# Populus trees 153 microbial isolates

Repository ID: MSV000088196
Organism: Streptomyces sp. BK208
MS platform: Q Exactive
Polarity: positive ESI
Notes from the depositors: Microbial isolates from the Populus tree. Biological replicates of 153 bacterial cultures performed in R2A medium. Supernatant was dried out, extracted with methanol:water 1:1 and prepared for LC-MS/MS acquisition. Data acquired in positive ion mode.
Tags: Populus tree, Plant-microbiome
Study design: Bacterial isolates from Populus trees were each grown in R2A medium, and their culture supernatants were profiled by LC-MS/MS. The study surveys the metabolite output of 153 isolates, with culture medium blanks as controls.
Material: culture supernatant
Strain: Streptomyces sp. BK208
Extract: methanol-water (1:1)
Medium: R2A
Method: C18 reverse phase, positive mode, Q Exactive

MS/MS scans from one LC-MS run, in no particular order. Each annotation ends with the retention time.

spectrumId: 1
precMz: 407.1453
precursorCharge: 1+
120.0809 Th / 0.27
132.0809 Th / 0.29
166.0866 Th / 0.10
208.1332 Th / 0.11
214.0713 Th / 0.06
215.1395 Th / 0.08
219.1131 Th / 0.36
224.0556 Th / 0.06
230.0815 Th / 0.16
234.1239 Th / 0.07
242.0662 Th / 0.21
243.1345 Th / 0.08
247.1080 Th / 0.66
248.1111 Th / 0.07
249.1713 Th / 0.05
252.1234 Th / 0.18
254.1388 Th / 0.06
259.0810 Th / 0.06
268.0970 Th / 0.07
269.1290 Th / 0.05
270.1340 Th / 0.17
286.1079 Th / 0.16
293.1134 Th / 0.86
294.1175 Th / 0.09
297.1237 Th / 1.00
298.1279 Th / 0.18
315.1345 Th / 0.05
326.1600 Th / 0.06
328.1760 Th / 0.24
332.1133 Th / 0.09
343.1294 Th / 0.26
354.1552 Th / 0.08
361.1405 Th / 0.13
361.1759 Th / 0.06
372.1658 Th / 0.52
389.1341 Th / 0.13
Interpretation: Main product ions: 297.1237 C17H17N2O3+, 293.1134 C14H17N2O5+. C19H23N2O8+; most likely C19H22N2O8 as [M+H]+. No structure assigned. Retention 169 s.

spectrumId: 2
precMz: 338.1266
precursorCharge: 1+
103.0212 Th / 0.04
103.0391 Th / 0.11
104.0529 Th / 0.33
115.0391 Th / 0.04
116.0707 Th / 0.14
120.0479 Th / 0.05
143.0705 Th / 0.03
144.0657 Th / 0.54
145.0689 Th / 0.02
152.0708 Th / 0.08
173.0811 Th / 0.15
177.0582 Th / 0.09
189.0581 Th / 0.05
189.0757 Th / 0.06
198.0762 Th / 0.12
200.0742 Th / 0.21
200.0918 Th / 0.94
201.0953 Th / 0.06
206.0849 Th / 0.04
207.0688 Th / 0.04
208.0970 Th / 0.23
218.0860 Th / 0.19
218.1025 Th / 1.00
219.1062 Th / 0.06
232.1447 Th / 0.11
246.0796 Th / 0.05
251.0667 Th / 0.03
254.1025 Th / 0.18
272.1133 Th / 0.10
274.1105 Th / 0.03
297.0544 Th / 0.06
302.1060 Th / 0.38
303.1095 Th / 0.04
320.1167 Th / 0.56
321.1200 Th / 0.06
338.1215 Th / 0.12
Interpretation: Peaks explained: 218.1025 C9H16NO5+, 200.0918 C9H14NO4+. C13H24NO7S+; most likely C13H23NO7S as [M+H]+. No structure assigned. Retention 112 s.

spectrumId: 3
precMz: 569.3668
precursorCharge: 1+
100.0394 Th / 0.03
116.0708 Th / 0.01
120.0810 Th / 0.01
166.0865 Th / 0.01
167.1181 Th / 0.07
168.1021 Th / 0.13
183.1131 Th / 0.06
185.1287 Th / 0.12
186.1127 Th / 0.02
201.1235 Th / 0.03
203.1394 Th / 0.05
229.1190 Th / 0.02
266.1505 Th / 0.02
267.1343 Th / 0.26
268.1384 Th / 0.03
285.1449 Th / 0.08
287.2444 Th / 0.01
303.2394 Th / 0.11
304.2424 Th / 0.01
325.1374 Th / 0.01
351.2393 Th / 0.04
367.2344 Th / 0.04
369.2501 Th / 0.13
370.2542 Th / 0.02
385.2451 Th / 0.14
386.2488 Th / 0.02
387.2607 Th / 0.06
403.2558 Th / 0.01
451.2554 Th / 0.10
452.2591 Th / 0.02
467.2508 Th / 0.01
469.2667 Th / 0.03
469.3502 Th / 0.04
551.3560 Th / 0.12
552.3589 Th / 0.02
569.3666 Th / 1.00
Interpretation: C27H49N6O7+; most likely C27H48N6O7 as [M+H]+. No structure assigned. Retention 156 s.

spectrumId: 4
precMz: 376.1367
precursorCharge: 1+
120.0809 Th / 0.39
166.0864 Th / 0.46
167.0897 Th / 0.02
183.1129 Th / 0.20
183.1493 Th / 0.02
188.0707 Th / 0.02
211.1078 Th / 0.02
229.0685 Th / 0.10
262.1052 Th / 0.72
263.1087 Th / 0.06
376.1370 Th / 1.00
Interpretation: C17H23NNaO7+; most likely C17H23NO7 as [M+Na]+. No structure assigned. Another ion of the same compound would help confirm this. Retention 188 s.

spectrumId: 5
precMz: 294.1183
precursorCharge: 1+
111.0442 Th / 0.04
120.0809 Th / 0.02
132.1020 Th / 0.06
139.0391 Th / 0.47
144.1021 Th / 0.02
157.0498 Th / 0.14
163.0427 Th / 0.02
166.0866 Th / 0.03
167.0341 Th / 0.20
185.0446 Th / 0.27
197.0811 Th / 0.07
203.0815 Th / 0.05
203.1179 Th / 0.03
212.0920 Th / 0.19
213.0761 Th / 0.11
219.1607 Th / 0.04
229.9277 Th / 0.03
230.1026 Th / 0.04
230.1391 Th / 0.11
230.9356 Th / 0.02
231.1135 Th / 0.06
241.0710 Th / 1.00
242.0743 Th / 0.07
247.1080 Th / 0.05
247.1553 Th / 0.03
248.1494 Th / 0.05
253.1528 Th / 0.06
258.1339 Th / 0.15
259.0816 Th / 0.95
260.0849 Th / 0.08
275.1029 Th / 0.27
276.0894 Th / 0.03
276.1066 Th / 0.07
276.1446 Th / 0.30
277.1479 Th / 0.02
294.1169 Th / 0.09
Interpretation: Peaks explained: 259.0816 C11H15O7+, 241.0710 C11H13O6+. C11H20NO8+; most likely C11H16O8 as [M+NH4]+. No structure assigned. Retention 51 s.

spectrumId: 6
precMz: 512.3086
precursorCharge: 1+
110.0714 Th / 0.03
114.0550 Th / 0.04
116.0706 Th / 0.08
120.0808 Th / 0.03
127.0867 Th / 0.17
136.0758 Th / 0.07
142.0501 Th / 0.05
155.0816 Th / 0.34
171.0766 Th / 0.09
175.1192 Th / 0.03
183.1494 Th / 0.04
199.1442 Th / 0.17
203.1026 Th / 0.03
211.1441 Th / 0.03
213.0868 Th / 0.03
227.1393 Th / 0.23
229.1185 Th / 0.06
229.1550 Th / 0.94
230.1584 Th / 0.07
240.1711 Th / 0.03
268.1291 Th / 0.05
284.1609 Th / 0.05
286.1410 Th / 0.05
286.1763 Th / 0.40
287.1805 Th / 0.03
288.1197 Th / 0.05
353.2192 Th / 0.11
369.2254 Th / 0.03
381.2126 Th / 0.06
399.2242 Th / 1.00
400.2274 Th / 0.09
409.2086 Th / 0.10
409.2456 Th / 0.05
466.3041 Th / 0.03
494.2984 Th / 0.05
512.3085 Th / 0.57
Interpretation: Fragments: 399.2242 C18H31N4O6+, 286.1763 C13H24N3O4+, 229.1550 C11H21N2O3+, 155.0816 C7H11N2O2+. C24H42N5O7+; most likely C24H41N5O7 as [M+H]+. No structure assigned. Retention 149 s.

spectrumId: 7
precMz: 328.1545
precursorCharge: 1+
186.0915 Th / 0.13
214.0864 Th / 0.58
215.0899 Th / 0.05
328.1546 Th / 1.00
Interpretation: C19H22NO4+; most likely C19H21NO4 as [M+H]+. No structure assigned. Retention 220 s.

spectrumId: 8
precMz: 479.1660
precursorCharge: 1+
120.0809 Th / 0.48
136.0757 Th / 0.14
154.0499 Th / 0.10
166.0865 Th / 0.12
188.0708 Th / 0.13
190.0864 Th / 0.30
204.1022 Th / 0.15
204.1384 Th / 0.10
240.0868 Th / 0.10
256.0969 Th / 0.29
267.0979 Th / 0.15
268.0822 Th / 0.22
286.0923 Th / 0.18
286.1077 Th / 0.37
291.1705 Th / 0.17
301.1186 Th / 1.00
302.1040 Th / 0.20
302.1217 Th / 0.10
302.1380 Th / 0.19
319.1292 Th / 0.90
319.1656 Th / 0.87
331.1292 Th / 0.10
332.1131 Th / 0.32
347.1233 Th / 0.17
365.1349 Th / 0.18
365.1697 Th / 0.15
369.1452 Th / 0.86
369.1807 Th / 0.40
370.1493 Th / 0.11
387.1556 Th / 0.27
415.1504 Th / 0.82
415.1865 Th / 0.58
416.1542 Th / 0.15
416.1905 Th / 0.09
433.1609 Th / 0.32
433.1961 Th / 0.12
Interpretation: Assigned ions: 319.1292 C16H19N2O5+, 301.1186 C16H17N2O4+. Ion formula probably C22H27N2O10+. Retention 178 s.

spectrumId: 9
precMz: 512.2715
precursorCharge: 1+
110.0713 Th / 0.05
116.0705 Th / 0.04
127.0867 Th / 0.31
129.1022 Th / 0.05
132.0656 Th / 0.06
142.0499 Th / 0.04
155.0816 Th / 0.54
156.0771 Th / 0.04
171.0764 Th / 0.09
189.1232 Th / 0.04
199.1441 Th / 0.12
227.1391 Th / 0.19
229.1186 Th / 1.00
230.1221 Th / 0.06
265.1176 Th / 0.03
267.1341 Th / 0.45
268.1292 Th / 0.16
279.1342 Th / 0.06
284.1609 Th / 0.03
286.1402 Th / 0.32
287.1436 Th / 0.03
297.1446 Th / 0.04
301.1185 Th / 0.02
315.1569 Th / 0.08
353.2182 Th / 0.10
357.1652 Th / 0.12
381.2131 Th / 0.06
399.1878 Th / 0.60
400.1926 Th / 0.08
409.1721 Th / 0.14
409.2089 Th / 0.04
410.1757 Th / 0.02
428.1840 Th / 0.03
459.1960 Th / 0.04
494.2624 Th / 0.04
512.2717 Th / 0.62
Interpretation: Main product ions: 399.1878 C17H27N4O7+, 229.1186 C10H17N2O4+, 155.0816 C7H11N2O2+. C23H38N5O8+; most likely C23H37N5O8 as [M+H]+. No structure assigned. Retention 90 s.

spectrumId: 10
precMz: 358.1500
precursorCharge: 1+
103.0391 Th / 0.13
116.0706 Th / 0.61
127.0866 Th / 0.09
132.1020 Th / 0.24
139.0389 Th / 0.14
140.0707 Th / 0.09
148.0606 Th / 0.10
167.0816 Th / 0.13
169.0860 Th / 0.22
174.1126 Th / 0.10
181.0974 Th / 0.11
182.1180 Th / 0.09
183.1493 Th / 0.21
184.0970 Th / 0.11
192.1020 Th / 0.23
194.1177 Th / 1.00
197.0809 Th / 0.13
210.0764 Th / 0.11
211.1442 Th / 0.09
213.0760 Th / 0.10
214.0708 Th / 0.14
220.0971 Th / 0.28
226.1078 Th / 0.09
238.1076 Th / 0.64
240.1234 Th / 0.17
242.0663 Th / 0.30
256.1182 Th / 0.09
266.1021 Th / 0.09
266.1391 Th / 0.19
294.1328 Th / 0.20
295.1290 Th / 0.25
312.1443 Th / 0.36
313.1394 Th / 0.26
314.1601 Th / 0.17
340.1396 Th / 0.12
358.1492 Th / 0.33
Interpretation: Main product ions: 238.1076 C12H16NO4+, 194.1177 C11H16NO2+, 116.0706 C5H10NO2+. The ion is C16H24NO8+. Retention 135 s.

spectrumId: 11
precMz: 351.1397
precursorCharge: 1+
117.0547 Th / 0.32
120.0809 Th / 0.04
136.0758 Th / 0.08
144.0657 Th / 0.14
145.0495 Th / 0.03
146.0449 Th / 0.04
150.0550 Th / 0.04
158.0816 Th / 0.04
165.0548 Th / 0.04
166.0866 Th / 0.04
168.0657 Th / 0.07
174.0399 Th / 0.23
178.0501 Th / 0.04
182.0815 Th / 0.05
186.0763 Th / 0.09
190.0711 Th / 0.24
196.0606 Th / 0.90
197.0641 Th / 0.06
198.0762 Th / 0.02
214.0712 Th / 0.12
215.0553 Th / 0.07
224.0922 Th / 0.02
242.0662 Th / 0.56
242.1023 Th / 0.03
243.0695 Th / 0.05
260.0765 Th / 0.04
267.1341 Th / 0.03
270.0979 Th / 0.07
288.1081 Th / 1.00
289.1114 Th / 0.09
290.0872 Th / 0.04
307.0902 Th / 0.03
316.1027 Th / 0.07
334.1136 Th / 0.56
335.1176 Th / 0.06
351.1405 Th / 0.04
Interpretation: C13H23N2O9+; most likely C13H19NO9 as [M+NH4]+. No structure assigned. Retention 79 s.
